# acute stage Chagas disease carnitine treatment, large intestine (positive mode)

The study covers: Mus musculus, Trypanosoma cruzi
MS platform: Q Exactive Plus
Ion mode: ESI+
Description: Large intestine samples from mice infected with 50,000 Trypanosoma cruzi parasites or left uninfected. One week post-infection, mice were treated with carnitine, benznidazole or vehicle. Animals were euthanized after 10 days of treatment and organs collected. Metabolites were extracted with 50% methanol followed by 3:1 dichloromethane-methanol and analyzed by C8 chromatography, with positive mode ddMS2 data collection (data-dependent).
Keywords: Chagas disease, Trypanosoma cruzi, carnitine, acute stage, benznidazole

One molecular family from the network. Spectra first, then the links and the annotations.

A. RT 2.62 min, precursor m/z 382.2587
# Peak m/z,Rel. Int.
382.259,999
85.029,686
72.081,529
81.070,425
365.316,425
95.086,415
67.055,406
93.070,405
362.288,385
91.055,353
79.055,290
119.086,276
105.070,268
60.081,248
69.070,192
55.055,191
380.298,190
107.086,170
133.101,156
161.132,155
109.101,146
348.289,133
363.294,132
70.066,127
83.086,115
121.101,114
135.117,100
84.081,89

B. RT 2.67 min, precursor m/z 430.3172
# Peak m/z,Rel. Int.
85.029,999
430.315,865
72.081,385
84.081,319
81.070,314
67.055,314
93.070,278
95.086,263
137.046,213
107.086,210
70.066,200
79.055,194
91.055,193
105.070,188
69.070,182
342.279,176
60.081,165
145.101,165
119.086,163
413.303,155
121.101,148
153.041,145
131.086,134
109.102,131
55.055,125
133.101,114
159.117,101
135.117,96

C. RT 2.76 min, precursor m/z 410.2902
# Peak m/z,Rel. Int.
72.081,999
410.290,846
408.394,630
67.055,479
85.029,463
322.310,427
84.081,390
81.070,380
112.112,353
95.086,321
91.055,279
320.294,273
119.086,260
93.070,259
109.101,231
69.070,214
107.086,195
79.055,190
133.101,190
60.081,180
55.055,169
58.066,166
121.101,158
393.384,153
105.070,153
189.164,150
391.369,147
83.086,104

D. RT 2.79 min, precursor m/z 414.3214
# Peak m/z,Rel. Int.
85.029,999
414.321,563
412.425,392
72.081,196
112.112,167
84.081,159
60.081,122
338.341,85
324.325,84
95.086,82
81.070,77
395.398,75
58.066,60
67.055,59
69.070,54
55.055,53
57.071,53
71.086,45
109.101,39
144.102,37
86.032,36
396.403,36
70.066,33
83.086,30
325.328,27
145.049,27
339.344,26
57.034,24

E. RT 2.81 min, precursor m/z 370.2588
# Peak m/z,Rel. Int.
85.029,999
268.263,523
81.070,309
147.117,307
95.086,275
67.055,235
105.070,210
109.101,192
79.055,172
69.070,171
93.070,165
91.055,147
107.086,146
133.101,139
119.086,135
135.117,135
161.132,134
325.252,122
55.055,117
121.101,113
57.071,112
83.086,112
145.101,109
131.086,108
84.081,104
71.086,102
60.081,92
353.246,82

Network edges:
B - E: 60.058 (+C3H8O)
B - A: 48.059 (+C2H8O)
B - C: 20.027 (+H4O)
D - C: 4.031 (+H4)

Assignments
E: [M+H]+ of CAR 13:2;O, C20H35NO5 (rule-based lipid annotation). The places of the oxygens and of any double bond are not determined.
B: Level 3: CAR 16:1;O2 | C23H43NO6 | [M+H]+.
A: [M+H]+ of CAR 14:3;O, C21H35NO5 (rule-based lipid annotation). Only the carbons, unsaturation and extra oxygens of the chain are known.
C: CAR 16:3;O, C23H39NO5, [M+H]+; acylcarnitine by its class-specific fragments. The places of the oxygens and of any double bond are not determined.
D: CAR 16:1;O, C23H43NO5, [M+H]+; acylcarnitine by its class-specific fragments. The places of the oxygens and of any double bond are not determined.
